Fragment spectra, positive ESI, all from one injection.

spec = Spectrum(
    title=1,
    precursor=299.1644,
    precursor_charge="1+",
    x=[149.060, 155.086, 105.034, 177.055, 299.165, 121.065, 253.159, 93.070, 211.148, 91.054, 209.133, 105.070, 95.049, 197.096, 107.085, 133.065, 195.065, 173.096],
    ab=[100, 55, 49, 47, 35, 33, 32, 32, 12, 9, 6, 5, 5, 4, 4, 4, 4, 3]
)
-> Ion formula C19H23O3+; adduct and structure open. Observed at 336 s.

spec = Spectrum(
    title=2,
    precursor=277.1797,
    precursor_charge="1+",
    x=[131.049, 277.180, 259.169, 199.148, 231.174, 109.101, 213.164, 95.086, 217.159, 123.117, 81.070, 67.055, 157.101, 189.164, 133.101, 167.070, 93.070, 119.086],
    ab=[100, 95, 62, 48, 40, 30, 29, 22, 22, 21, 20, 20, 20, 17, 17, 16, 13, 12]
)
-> Ion formula C17H25O3+; adduct and structure open. Observed at 391 s.

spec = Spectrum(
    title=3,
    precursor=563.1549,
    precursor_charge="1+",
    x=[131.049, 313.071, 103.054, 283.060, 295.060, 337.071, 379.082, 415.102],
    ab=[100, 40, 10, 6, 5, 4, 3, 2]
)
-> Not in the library, but it fragments like Vitexin 2''-O-p-coumarate (O=C(C=Cc1ccc(O)cc1)OC1C(c2c(O)cc(O)c3c(=O)cc(-c4ccc(O)cc4)oc23)OC(CO)C(O)C1O) offset by -15.9949 = -O. That gives C30H26O11 ([M+H]+). Likely change: one oxygen fewer (a deoxy form). The scaffold is a hypothesis. Observed at 374 s.

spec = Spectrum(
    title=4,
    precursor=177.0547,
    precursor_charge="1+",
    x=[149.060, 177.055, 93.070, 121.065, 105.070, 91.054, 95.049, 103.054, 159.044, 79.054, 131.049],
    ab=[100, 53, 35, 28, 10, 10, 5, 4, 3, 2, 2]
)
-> Fragment formulas: 149.060 C9H9O2+, 121.065 C8H9O+, 93.070 C7H9+. Ion formula C10H9O3+; adduct and structure open. Class: Benzofurans. Possibly an in-source product of scan 1. Observed at 337 s.

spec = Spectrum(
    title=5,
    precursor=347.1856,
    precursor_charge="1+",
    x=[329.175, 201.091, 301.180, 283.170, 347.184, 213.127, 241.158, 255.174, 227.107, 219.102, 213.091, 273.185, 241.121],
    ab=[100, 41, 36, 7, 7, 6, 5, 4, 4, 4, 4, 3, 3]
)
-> Likely formula C20H26O5 ([M+H]+, ion C20H27O5+). Class: Prenol lipids. Observed at 353 s.

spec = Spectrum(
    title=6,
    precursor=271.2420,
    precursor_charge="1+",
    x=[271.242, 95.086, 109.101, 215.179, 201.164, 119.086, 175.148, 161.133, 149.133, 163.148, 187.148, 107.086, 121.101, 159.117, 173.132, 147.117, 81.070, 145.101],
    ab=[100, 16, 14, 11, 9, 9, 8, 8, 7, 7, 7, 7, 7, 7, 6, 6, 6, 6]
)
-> Fragment formulas: 215.179 C16H23+, 109.101 C8H13+, 95.086 C7H11+. Ion formula C20H31+; adduct and structure open. Observed at 338 s.

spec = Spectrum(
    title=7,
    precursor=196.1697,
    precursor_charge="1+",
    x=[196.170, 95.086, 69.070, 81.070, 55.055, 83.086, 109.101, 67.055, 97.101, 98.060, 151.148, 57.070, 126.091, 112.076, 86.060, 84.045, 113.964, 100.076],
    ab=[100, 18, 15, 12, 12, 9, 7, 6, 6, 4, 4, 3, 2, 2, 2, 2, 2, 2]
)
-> Fragments: 95.086 C7H11+, 81.070 C6H9+, 69.070 C5H9+. Ion formula C12H22NO+; adduct and structure open. Observed at 328 s.

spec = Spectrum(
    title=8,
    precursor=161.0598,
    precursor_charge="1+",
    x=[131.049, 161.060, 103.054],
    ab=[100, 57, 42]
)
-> Ion formula C10H9O2+; adduct and structure open. Observed at 378 s.

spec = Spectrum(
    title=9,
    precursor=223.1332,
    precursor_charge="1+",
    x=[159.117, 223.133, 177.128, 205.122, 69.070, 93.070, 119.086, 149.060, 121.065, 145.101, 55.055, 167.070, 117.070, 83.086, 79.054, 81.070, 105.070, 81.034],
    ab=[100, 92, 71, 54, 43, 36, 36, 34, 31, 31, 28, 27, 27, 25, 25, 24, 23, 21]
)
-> Peaks explained: 177.128 C12H17O+, 159.117 C12H15+. Ion formula C13H19O3+; adduct and structure open. Observed at 333 s.

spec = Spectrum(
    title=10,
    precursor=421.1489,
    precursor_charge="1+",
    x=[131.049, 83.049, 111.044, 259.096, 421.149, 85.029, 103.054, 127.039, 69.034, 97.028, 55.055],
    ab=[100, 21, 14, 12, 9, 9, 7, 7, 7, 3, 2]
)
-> Main product ions: 131.049 C9H7O+, 83.049 C5H7O+. Likely formula C21H24O9 ([M+H]+, ion C21H25O9+). Observed at 386 s.

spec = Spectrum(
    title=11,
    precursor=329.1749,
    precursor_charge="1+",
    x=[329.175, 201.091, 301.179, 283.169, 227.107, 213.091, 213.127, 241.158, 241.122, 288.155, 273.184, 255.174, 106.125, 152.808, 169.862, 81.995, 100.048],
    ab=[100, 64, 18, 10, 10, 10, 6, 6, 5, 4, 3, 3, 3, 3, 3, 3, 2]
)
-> Main product ions: 301.179 C19H25O3+, 283.169 C19H23O2+, 227.107 C15H15O2+, 213.127 C15H17O+, 213.091 C14H13O2+, 201.091 C13H13O2+. Ion formula C20H25O4+; adduct and structure open. Observed at 353 s.

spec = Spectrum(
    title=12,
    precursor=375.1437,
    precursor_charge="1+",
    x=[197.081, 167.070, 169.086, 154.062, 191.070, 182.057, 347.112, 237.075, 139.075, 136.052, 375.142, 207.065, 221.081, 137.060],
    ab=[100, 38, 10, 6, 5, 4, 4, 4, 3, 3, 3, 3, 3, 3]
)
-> Fragment formulas: 197.081 C10H13O4+, 169.086 C9H13O3+, 167.070 C9H11O3+. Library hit: 2,3,8,9,10-pentamethoxy-6a,11a-dihydro-6H-[1]benzofuro[3,2-c]chromene; C20H22O7; [M+H]+; COc1cc2c(cc1OC)C1Oc3c(cc(OC)c(OC)c3OC)C1CO2. (Phenylpropanoids and polyketides > Isoflavonoids). Observed at 397 s.

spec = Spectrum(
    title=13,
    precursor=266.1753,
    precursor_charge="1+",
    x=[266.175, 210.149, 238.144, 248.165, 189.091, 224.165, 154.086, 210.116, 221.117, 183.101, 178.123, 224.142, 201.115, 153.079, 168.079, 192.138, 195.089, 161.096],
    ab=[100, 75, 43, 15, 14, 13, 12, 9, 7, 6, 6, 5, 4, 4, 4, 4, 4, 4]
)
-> Fragments: 238.144 C13H20NO3+, 210.149 C12H20NO2+. Ion formula C15H24NO3+; adduct and structure open. Observed at 353 s.

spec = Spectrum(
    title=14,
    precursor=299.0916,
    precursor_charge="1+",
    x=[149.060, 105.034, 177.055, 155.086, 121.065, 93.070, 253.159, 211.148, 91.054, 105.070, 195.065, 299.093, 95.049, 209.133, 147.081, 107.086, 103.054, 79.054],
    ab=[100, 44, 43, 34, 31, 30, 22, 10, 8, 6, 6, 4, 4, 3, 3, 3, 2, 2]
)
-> Ion formula C17H15O5+; adduct and structure open. Observed at 337 s.
Candidates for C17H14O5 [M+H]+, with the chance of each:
  O=C(OCC1=CC2C3C=CC2C(OC3=O)O1)c1ccccc1, p=0.10
  other, p=0.90

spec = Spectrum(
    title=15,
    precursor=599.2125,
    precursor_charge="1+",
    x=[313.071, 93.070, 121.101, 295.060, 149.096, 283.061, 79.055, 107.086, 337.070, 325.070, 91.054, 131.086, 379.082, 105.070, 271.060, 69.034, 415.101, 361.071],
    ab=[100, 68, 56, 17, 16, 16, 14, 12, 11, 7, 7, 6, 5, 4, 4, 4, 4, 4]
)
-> Likely formula C31H34O12 ([M+H]+, ion C31H35O12+). Observed at 303 s.
Candidates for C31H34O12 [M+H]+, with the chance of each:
  C=CC(C)(O)CCC=C(C)C(=O)OCC1OC(c2c(O)cc(O)c3c(=O)cc(-c4ccc(O)cc4)oc23)C(O)C(O)C1O, p=0.45
  C=CC(C)(O)CCC=C(C)C(=O)OCC1OC(c2c(O)cc3oc(-c4ccc(O)cc4)cc(=O)c3c2O)C(O)C(O)C1O, p=0.10
  other, p=0.45

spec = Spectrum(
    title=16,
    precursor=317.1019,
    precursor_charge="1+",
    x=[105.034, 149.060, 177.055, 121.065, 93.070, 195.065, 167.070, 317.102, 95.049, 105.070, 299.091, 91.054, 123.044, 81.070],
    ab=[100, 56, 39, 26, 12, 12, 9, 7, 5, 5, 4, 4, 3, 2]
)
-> Ion formula C17H17O6+; adduct and structure open. Observed at 339 s.
Candidates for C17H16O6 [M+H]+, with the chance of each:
  CC1C(OC(=O)c2ccccc2)C2OC(=O)C3=COC(O)C1C32 (in silico), p=0.07
  CC1CC2(COC(=O)c3ccccc3)OC1C1C(=O)OC(=O)C12, p=0.05
  CC(OC(=O)c1ccccc1)C12CCC(O1)C1C(=O)OC(=O)C12, p=0.04
  other, p=0.84

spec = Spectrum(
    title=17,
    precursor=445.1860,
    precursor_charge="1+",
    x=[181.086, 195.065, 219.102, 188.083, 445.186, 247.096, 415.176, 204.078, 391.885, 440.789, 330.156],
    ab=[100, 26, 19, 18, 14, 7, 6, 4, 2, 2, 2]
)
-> Main product ions: 195.065 C10H11O4+, 181.086 C10H13O3+. Ion formula C24H29O8+; adduct and structure open. Observed at 349 s.

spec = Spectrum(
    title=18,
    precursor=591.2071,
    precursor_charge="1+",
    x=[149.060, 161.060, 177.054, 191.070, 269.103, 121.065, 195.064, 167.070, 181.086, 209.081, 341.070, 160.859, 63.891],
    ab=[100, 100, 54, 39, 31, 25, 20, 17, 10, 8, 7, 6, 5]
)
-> Ion formula C29H35O13+; adduct and structure open. Observed at 339 s.

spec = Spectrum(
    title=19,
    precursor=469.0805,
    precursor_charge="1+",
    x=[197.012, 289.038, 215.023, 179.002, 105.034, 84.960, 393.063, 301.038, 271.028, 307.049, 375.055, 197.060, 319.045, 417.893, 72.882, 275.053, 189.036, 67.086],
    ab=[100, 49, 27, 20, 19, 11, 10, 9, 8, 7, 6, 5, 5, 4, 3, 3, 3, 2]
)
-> Unknown. Observed at 305 s.

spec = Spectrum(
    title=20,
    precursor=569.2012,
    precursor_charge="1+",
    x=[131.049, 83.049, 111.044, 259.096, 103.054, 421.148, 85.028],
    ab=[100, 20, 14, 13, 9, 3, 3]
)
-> Peaks explained: 131.049 C9H7O+, 83.049 C5H7O+. Likely formula C30H32O11 ([M+H]+, ion C30H33O11+). Observed at 387 s.

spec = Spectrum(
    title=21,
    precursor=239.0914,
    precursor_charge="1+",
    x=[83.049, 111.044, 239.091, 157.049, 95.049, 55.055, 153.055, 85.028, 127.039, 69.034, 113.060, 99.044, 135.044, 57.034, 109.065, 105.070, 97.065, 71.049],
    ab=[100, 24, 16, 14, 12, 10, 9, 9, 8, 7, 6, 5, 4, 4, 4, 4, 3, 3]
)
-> Assigned ions: 111.044 C6H7O2+, 83.049 C5H7O+. Ion formula C12H15O5+; adduct and structure open. Observed at 340 s.

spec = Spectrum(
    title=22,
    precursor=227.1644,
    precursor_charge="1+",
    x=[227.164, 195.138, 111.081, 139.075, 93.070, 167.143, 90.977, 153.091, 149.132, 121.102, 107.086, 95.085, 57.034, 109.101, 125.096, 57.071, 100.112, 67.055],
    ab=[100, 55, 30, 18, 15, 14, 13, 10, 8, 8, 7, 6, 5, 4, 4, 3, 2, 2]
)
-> Ion formula C13H23O3+; adduct and structure open. Observed at 330 s.

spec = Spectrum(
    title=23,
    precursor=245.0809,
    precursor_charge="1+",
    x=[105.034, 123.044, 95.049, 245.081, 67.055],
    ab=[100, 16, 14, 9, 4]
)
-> Peaks explained: 123.044 C7H7O2+, 105.034 C7H5O+, 95.049 C6H7O+. Ion formula C14H13O4+; adduct and structure open. Observed at 305 s.

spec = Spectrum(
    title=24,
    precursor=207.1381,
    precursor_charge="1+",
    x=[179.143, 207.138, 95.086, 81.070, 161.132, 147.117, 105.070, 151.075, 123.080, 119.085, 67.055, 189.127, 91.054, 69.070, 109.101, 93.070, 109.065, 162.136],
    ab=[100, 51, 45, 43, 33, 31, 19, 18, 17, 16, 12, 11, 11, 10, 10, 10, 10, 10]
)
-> Ion formula C13H19O2+; adduct and structure open. Observed at 347 s.

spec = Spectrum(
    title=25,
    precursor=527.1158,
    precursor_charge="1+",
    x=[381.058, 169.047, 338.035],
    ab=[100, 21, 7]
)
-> Ion formula C24H24NaO12+; adduct and structure open. Observed at 282 s.

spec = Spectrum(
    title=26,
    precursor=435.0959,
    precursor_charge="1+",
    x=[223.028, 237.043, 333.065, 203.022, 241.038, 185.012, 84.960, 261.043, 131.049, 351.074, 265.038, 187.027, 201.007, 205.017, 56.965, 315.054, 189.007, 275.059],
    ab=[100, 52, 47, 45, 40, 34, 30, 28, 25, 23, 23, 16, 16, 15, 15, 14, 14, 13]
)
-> Unassigned. Observed at 387 s.

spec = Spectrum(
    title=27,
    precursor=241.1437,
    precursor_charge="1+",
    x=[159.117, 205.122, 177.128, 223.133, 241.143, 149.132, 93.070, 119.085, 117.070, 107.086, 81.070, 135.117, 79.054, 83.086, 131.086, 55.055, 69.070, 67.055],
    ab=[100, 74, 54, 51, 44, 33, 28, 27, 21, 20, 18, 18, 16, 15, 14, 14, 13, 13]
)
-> Fragments: 223.133 C13H19O3+, 205.122 C13H17O2+, 177.128 C12H17O+, 159.117 C12H15+. Ion formula C13H21O4+; adduct and structure open. Observed at 335 s.

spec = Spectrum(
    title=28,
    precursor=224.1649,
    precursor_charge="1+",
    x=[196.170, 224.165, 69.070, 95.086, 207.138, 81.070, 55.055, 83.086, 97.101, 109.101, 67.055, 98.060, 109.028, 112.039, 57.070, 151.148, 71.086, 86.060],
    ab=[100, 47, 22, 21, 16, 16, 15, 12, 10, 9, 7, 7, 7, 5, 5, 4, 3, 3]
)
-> Ion formula C13H22NO2+; adduct and structure open. Observed at 325 s.

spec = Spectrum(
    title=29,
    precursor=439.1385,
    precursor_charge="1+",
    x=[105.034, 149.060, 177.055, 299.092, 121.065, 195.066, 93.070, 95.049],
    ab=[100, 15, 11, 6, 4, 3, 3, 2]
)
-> Best ion formula, uncertain: C24H23O8+. Observed at 341 s.

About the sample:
Acquired on: Q Exactive
Preparation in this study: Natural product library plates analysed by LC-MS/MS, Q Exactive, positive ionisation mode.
Material: natural product library plate
Method: Q Exactive, positive mode
Study: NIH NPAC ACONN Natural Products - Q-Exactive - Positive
Keywords: Natural Products
